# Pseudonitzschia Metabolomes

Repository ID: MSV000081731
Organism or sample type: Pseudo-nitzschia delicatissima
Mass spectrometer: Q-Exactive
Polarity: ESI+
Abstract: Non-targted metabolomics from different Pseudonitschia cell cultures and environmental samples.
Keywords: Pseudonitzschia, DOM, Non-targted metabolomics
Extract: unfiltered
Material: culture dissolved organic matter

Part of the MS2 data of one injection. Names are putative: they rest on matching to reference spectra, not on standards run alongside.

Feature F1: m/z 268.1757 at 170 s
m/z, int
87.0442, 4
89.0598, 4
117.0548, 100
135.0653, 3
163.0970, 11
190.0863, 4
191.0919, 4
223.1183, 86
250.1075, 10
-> Likely formula C11H22O6 ([M+NH4]+, ion C11H26NO6+). Likely class: Carboxylic acids and derivatives.
Chance of each structure for C11H22O6 [M+NH4]+: methyl 2-[2-[2-(2-ethoxyethoxy)ethoxy]ethoxy]acetate, CCOCCOCCOCCOCC(=O)OC 11%; not listed 89%
Fragment ions: m/z 223.1183 C9H19O6+ (C2H7N lost); m/z 191.0919 C8H15O5+ (C3H11NO lost); m/z 163.0970 C7H15O4+; m/z 117.0548 C5H9O3+

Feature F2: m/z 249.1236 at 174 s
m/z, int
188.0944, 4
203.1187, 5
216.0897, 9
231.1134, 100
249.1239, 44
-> Likely formula C13H16N2O3 ([M+H]+, ion C13H17N2O3+).
Chance of each structure for C13H16N2O3 [M+H]+: Cc1c(N)c(O)c2c(C)c3n(c2c1O)CCC3O 5%; Cc1c(CO)c2c(n1C)C(=O)C=C(N(C)C)C2=O 5%; CC1=C(N2CC2)C(=O)C(CCO)=C(N2CC2)C1=O 3%; not listed 87%
Fragment ions: m/z 249.1239 C13H17N2O3+ (precursor); m/z 231.1134 C13H15N2O2+ (H2O lost); m/z 203.1187 C12H15N2O+ (CH2O2 lost)

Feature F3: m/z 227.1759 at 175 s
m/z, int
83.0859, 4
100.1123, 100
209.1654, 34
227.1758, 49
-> Composition C12H23N2O2+; not identified further.
Fragment ions: m/z 227.1758 C12H23N2O2+ (precursor); m/z 209.1654 C12H21N2O+ (H2O lost); m/z 100.1123 C6H14N+; m/z 83.0859 C6H11+

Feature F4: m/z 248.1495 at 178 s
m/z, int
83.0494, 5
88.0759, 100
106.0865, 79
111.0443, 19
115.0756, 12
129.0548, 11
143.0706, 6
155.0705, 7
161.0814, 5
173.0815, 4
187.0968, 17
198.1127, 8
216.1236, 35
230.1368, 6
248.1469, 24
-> Likely formula C11H21NO5 ([M+H]+, ion C11H22NO5+).
Chance of each structure for C11H21NO5 [M+H]+: 7-[bis(2-hydroxyethyl)amino]-7-oxoheptanoic acid, O=C(O)CCCCCC(=O)N(CCO)CCO 8%; O=C(O)CCCCCC(=O)OCCNCCO (in silico) 6%; not listed 86%
Fragment ions: m/z 248.1469 C11H22NO5+ (precursor); m/z 216.1236 C10H18NO4+ (CH4O lost); m/z 198.1127 C10H16NO3+ (CH6O2 lost); m/z 187.0968 C9H15O4+ (C2H7NO lost); m/z 173.0815 C8H13O4+ (C3H9NO lost); m/z 161.0814 C7H13O4+ (C4H9NO lost); m/z 155.0705 C8H11O3+ (C3H11NO2 lost); m/z 143.0706 C7H11O3+; m/z 129.0548 C6H9O3+; m/z 115.0756 C6H11O2+; m/z 111.0443 C6H7O2+; m/z 106.0865 C4H12NO2+; m/z 88.0759 C4H10NO+; m/z 83.0494 C5H7O+

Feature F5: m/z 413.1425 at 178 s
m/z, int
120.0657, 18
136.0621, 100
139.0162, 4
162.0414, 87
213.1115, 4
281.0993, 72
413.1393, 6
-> Putatively N6-Threonylcarbamoyladenosine (C15H20N6O8, [M+H]+): CC(O)C(NC(=O)Nc1ncnc2c1ncn2C1OC(CO)C(O)C1O)C(=O)O.
Fragment ions: m/z 413.1393 C15H21N6O8+ (precursor); m/z 281.0993 C10H13N6O4+ (*n1cnc2c(NC(=O)NC(C(=O)O)C(C)O)ncnc21); m/z 162.0414 C6H4N5O+; m/z 136.0621 C5H6N5+ protonated adenine; m/z 120.0657 C4H10NO3+ (*NC(C(=O)O)C(C)O)

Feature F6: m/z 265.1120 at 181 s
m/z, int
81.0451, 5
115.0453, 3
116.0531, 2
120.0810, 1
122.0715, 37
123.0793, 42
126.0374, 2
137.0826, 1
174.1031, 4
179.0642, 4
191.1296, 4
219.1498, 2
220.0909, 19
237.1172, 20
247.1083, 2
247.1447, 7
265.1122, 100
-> Composition C12H17N4OS+; not identified further.
Fragment ions: m/z 265.1122 C12H17N4OS+ (precursor); m/z 237.1172 C11H17N4S+ (CO lost); m/z 220.0909 C11H14N3S+ (CH3NO lost); m/z 191.1296 C10H15N4+ (C2H2OS lost); m/z 179.0642 C9H11N2S+ (C3H6N2O lost); m/z 174.1031 C10H12N3+ (C2H5NOS lost); m/z 126.0374 C6H8NS+; m/z 123.0793 C6H9N3+•; m/z 122.0715 C6H8N3+; m/z 116.0531 C5H10NS+; m/z 81.0451 C4H5N2+

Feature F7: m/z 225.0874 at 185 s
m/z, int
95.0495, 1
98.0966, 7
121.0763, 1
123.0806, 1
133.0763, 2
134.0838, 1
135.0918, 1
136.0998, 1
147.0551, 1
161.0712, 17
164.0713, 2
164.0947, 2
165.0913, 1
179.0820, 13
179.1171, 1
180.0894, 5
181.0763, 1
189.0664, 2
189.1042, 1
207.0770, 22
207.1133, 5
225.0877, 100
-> Likely formula C10H12N2O4 ([M+H]+, ion C10H13N2O4+).
Chance of each structure for C10H12N2O4 [M+H]+: 3-[5-(2-carboxyethyl)pyrazin-2-yl]propanoic acid, O=C(O)CCc1cnc(CCC(=O)O)cn1 23%; not listed 77%
Fragment ions: m/z 225.0877 C10H13N2O4+ (precursor); m/z 207.0770 C10H11N2O3+ (H2O lost); m/z 189.0664 C10H9N2O2+ (2 H2O lost); m/z 180.0894 C9H12N2O2+•; m/z 179.0820 C9H11N2O2+ (CH2O2 lost); m/z 164.0713 C9H10NO2+ (CH3NO2 lost); m/z 161.0712 C9H9N2O+ (CH2O2 + H2O lost); m/z 147.0551 C8H7N2O+ (C2H6O3 lost); m/z 133.0763 C8H9N2+ (C2H4O4 lost); m/z 123.0806 C8H11O+

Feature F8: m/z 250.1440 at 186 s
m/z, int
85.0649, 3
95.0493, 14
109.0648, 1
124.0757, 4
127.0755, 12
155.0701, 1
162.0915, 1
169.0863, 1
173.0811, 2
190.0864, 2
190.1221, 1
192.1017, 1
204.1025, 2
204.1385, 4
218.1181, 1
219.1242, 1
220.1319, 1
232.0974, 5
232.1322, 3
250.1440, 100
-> Composition C14H20NO3+; not identified further.
Fragment ions: m/z 250.1440 C14H20NO3+ (precursor); m/z 218.1181 C13H16NO2+ (CH4O lost); m/z 204.1385 C13H18NO+ (CH2O2 lost); m/z 204.1025 C12H14NO2+ (C2H6O lost); m/z 190.1221 C12H16NO+ (C2H4O2 lost); m/z 190.0864 C11H12NO2+ (C3H8O lost); m/z 155.0701 C8H11O3+ (C6H9N lost); m/z 127.0755 C7H11O2+; m/z 124.0757 C7H10NO+; m/z 109.0648 C7H9O+; m/z 95.0493 C6H7O+; m/z 85.0649 C5H9O+

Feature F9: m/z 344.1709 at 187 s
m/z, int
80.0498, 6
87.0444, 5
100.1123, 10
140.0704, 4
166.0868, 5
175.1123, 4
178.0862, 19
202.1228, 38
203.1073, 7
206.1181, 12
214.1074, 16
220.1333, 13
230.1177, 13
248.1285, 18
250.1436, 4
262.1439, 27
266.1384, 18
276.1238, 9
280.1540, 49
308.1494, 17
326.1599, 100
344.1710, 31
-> Composition C16H26NO7+; not identified further.
Fragment ions: m/z 344.1710 C16H26NO7+ (precursor); m/z 326.1599 C16H24NO6+ (H2O lost); m/z 308.1494 C16H22NO5+ (2 H2O lost); m/z 280.1540 C15H22NO4+ (CH2O2 + H2O lost); m/z 276.1238 C15H18NO4+ (CH8O3 lost); m/z 266.1384 C14H20NO4+ (C2H6O3 lost); m/z 262.1439 C15H20NO3+ (CH6O4 lost); m/z 250.1436 C14H20NO3+ (C2H6O4 lost); m/z 248.1285 C14H18NO3+ (C2H8O4 lost); m/z 230.1177 C14H16NO2+; m/z 220.1333 C13H18NO2+; m/z 214.1074 C10H16NO4+; m/z 206.1181 C12H16NO2+; m/z 203.1073 C13H15O2+; m/z 202.1228 C13H16NO+; m/z 178.0862 C10H12NO2+; m/z 175.1123 C12H15O+; m/z 166.0868 C9H12NO2+; m/z 140.0704 C7H10NO2+; m/z 100.1123 C6H14N+; m/z 87.0444 C4H7O2+; m/z 80.0498 C5H6N+

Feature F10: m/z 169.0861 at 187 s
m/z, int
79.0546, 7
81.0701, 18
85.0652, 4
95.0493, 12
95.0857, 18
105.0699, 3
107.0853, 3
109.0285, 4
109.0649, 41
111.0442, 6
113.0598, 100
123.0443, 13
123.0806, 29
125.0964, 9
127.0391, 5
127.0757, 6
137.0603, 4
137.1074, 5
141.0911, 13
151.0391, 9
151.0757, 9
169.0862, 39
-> Composition C9H13O3+; not identified further.
Fragment ions: m/z 169.0862 C9H13O3+ (precursor); m/z 151.0757 C9H11O2+ (H2O lost); m/z 141.0911 C8H13O2+ (CO lost); m/z 137.0603 C8H9O2+ (CH4O lost); m/z 127.0757 C7H11O2+ (C2H2O lost); m/z 127.0391 C6H7O3+ (C3H6 lost); m/z 125.0964 C8H13O+ (CO2 lost); m/z 123.0806 C8H11O+ (CH2O2 lost); m/z 123.0443 C7H7O2+ (C2H6O lost); m/z 113.0598 C6H9O2+ (C3H4O lost); m/z 111.0442 C6H7O2+ (C3H6O lost); m/z 109.0649 C7H9O+ (C2H4O2 lost); m/z 95.0857 C7H11+ (C2H2O3 lost); m/z 95.0493 C6H7O+ (C3H6O2 lost); m/z 85.0652 C5H9O+ (C4H4O2 lost); m/z 81.0701 C6H9+ (C3H4O3 lost); m/z 79.0546 C6H7+ (C3H6O3 lost)

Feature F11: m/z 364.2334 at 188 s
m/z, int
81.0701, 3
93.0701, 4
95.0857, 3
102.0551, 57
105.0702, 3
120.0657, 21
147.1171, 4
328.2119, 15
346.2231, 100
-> Best ion formula, uncertain: C17H34NO7+.
Fragment ions: m/z 346.2231 C17H32NO6+ (H2O lost); m/z 328.2119 C17H30NO5+ (2 H2O lost); m/z 147.1171 C11H15+; m/z 120.0657 C4H10NO3+; m/z 102.0551 C4H8NO2+

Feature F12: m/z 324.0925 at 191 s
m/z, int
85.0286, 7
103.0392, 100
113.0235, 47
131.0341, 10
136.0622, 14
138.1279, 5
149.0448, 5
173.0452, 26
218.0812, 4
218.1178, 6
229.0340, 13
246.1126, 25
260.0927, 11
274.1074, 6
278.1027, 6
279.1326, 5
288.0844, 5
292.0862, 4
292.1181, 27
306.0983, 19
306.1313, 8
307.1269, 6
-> Likely formula C11H14O10 ([M+NH4]+, ion C11H18NO10+).
Fragment ions: m/z 229.0340 C9H9O7+ (C2H9NO3 lost); m/z 173.0452 C7H9O5+; m/z 149.0448 C5H9O5+; m/z 131.0341 C5H7O4+; m/z 113.0235 C5H5O3+; m/z 103.0392 C4H7O3+; m/z 85.0286 C4H5O2+

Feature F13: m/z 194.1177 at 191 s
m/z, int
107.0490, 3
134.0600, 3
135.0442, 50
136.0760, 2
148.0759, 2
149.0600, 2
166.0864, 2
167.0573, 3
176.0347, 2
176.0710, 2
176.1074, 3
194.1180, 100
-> Composition C11H16NO2+; not identified further.
Fragment ions: m/z 194.1180 C11H16NO2+ (precursor); m/z 176.1074 C11H14NO+ (H2O lost); m/z 148.0759 C9H10NO+ (C2H6O lost); m/z 135.0442 C8H7O2+ (C3H9N lost); m/z 134.0600 C8H8NO+ (C3H8O lost); m/z 107.0490 C7H7O+ (C4H9NO lost)

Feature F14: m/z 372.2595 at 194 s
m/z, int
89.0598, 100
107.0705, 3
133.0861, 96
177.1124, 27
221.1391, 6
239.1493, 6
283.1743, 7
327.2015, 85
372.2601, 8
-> Likely formula C16H34O8 ([M+NH4]+, ion C16H38NO8+).
Chance of each structure for C16H34O8 [M+NH4]+: CCOCCOCCOCCOCCOCCOCCOCCO 20%; not listed 80%
Fragment ions: m/z 372.2601 C16H38NO8+ (precursor); m/z 327.2015 C14H31O8+ (C2H7N lost); m/z 239.1493 C10H23O6+; m/z 177.1124 C8H17O4+; m/z 133.0861 C6H13O3+; m/z 89.0598 C4H9O2+

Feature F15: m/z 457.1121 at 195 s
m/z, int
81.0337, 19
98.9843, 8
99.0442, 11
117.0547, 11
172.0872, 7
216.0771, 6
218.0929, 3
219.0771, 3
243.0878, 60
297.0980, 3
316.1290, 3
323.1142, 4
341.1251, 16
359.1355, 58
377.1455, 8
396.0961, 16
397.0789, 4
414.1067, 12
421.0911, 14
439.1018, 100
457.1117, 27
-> Neutral formula C17H21N4O9P ([M+H]+); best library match flavin mononucleotide, SMILES Cc1cc2nc3c(=O)[nH]c(=O)nc-3n(CC(O)C(O)C(O)COP(=O)(O)O)c2cc1C.
Fragment ions: m/z 457.1117 C17H22N4O9P+ (precursor); m/z 439.1018 C17H20N4O8P+ (H2O lost); m/z 421.0911 C17H18N4O7P+ (2 H2O lost); m/z 414.1067 C16H21N3O8P+ (HNCO lost); m/z 396.0961 C16H19N3O7P+ (CH3NO2 lost); m/z 377.1455 C17H21N4O6+ (HPO3 lost); m/z 359.1355 C17H19N4O5+ (H3PO4 lost); m/z 316.1290 C16H18N3O4+; m/z 243.0878 C12H11N4O2+ (*n1c2nc(=O)[nH]c(=O)c-2nc2cc(C)c(C)cc21); m/z 216.0771 C11H10N3O2+; m/z 172.0872 C10H10N3+; m/z 117.0547 C5H9O3+; m/z 99.0442 C5H7O2+; m/z 98.9843 H4O4P+; m/z 81.0337 C5H5O+

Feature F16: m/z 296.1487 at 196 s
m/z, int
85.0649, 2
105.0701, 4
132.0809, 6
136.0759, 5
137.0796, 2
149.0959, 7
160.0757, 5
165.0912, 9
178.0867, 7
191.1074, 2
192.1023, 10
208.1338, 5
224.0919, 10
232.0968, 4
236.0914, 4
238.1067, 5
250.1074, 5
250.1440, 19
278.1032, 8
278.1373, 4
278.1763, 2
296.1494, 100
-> Likely formula C15H21NO5 ([M+H]+, ion C15H22NO5+).
Fragment ions: m/z 296.1494 C15H22NO5+ (precursor); m/z 250.1440 C14H20NO3+ (CH2O2 lost); m/z 250.1074 C13H16NO4+ (C2H6O lost); m/z 238.1067 C12H16NO4+ (C3H6O lost); m/z 236.0914 C12H14NO4+ (C3H8O lost); m/z 232.0968 C13H14NO3+ (C2H8O2 lost); m/z 224.0919 C11H14NO4+ (C4H8O lost); m/z 208.1338 C12H18NO2+ (C3H4O3 lost); m/z 192.1023 C11H14NO2+; m/z 191.1074 C12H15O2+; m/z 178.0867 C10H12NO2+; m/z 165.0912 C10H13O2+; m/z 160.0757 C10H10NO+; m/z 149.0959 C10H13O+; m/z 136.0759 C8H10NO+; m/z 132.0809 C9H10N+; m/z 105.0701 C8H9+; m/z 85.0649 C5H9O+

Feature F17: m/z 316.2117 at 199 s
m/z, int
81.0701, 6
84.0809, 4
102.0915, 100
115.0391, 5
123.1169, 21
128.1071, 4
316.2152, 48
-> Likely formula C16H29NO5 ([M+H]+, ion C16H30NO5+). Likely class: Fatty Acyls.
Chance of each structure for C16H29NO5 [M+H]+: COC(=O)CCC(=O)OCCN1C(C)(C)CC(O)CC1(C)C 11%; CC1(C)CC(OC(=O)CCCC(=O)O)CC(C)(C)N1CCO (in silico) 3%; COC(=O)CCC(=O)OC1CC(C)(C)N(CCO)C(C)(C)C1 (in silico) 3%; not listed 83%
Fragment ions: m/z 316.2152 C16H30NO5+ (precursor); m/z 128.1071 C7H14NO+; m/z 123.1169 C9H15+; m/z 115.0391 C5H7O3+; m/z 102.0915 C5H12NO+; m/z 84.0809 C5H10N+; m/z 81.0701 C6H9+

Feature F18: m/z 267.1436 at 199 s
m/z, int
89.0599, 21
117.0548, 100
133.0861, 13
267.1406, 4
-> Likely formula C11H22O7 ([M+H]+, ion C11H23O7+). Likely class: Carboxylic acids and derivatives.
Chance of each structure for C11H22O7 [M+H]+: COC(=O)COCCOCCOCCOCCO 37%; not listed 63%
Fragment ions: m/z 133.0861 C6H13O3+; m/z 117.0548 C5H9O3+; m/z 89.0599 C4H9O2+

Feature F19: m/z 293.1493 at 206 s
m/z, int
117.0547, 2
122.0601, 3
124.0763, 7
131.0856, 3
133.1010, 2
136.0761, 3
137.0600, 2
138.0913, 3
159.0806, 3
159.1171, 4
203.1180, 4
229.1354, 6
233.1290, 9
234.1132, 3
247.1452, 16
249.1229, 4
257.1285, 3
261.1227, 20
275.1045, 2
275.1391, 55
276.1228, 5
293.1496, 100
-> Composition C15H21N2O4+; not identified further.
Fragment ions: m/z 293.1496 C15H21N2O4+ (precursor); m/z 276.1228 C15H18NO4+ (NH3 lost); m/z 275.1391 C15H19N2O3+ (H2O lost); m/z 261.1227 C14H17N2O3+ (CH4O lost); m/z 257.1285 C15H17N2O2+ (2 H2O lost); m/z 249.1229 C13H17N2O3+ (C2H4O lost); m/z 247.1452 C14H19N2O2+ (CH2O2 lost); m/z 234.1132 C13H16NO3+ (C2H5NO lost); m/z 233.1290 C13H17N2O2+ (C2H4O2 lost); m/z 203.1180 C12H15N2O+ (C3H6O3 lost); m/z 159.1171 C12H15+; m/z 159.0806 C11H11O+; m/z 138.0913 C8H12NO+; m/z 136.0761 C8H10NO+; m/z 131.0856 C10H11+; m/z 124.0763 C7H10NO+; m/z 122.0601 C7H8NO+

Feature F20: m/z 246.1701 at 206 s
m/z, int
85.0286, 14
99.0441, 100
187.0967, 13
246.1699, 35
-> Composition C12H24NO4+; not identified further. Likely class: Fatty Acyls.
Fragment ions: m/z 246.1699 C12H24NO4+ (precursor); m/z 187.0967 C9H15O4+ (C3H9N lost); m/z 99.0441 C5H7O2+; m/z 85.0286 C4H5O2+

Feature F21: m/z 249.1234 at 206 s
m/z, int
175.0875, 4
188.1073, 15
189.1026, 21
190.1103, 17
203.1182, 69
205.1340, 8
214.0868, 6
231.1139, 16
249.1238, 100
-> Likely formula C13H16N2O3 ([M+H]+, ion C13H17N2O3+).
Fragment ions: m/z 249.1238 C13H17N2O3+ (precursor); m/z 231.1139 C13H15N2O2+ (H2O lost); m/z 214.0868 C13H12NO2+ (H2O + NH3 lost); m/z 205.1340 C12H17N2O+ (CO2 lost); m/z 203.1182 C12H15N2O+ (CH2O2 lost); m/z 190.1103 C11H14N2O+•; m/z 189.1026 C11H13N2O+ (C2H4O2 lost); m/z 188.1073 C12H14NO+ (CH3NO2 lost); m/z 175.0875 C10H11N2O+ (C3H6O2 lost)

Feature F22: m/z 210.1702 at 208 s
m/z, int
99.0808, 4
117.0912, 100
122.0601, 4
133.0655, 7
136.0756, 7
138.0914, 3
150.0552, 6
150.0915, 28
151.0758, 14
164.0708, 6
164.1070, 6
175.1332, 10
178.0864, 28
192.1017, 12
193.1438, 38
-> Likely formula C9H20O4 ([M+NH4]+, ion C9H24NO4+).
Fragment ions: m/z 193.1438 C9H21O4+ (NH3 lost); m/z 175.1332 C9H19O3+ (H2O + NH3 lost); m/z 117.0912 C6H13O2+ (C3H11NO2 lost)

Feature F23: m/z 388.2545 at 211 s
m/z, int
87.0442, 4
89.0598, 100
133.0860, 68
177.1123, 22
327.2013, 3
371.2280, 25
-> Octaethylene glycol, OCCOCCOCCOCCOCCOCCOCCOCCO; C16H34O9, [M+NH4]+. No standard was run. Likely class: Organooxygen compounds.
Chance of each structure for C16H34O9 [M+NH4]+: Octaethylene glycol, OCCOCCOCCOCCOCCOCCOCCOCCO 91%; not listed 9%
Fragment ions: m/z 371.2280 C16H35O9+ (NH3 lost); m/z 177.1123 C8H17O4+ (*CCOCCOCCOCCO); m/z 133.0860 C6H13O3+ (*CCOCCOCCO); m/z 89.0598 C4H9O2+ (*CCOCCO); m/z 87.0442 C4H7O2+

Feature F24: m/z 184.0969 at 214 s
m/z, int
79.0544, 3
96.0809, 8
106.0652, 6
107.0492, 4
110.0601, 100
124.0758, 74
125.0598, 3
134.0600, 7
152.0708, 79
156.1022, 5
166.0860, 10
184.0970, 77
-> Composition C9H14NO3+; not identified further.
Fragment ions: m/z 184.0970 C9H14NO3+ (precursor); m/z 166.0860 C9H12NO2+ (H2O lost); m/z 156.1022 C8H14NO2+ (CO lost); m/z 152.0708 C8H10NO2+ (CH4O lost); m/z 134.0600 C8H8NO+ (CH6O2 lost); m/z 124.0758 C7H10NO+ (C2H4O2 lost); m/z 110.0601 C6H8NO+ (C3H6O2 lost); m/z 106.0652 C7H8N+ (C2H6O3 lost); m/z 96.0809 C6H10N+ (C3H4O3 lost)

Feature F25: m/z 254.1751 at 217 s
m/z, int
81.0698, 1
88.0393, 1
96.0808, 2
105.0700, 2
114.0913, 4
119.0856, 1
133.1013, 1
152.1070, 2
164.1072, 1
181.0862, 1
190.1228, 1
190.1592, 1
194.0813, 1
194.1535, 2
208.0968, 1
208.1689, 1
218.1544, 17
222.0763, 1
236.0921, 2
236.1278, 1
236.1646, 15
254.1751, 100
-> Likely formula C14H23NO3 ([M+H]+, ion C14H24NO3+).
Fragment ions: m/z 254.1751 C14H24NO3+ (precursor); m/z 236.1646 C14H22NO2+ (H2O lost); m/z 218.1544 C14H20NO+ (2 H2O lost); m/z 208.1689 C13H22NO+ (CH2O2 lost); m/z 194.1535 C12H20NO+ (C2H4O2 lost); m/z 190.1592 C13H20N+ (CH2O2 + H2O lost); m/z 190.1228 C12H16NO+ (C2H8O2 lost); m/z 181.0862 C10H13O3+ (C4H11N lost); m/z 164.1072 C10H14NO+ (C4H10O2 lost); m/z 152.1070 C9H14NO+; m/z 133.1013 C10H13+; m/z 119.0856 C9H11+; m/z 114.0913 C6H12NO+; m/z 105.0700 C8H9+; m/z 96.0808 C6H10N+; m/z 88.0393 C3H6NO2+; m/z 81.0698 C6H9+
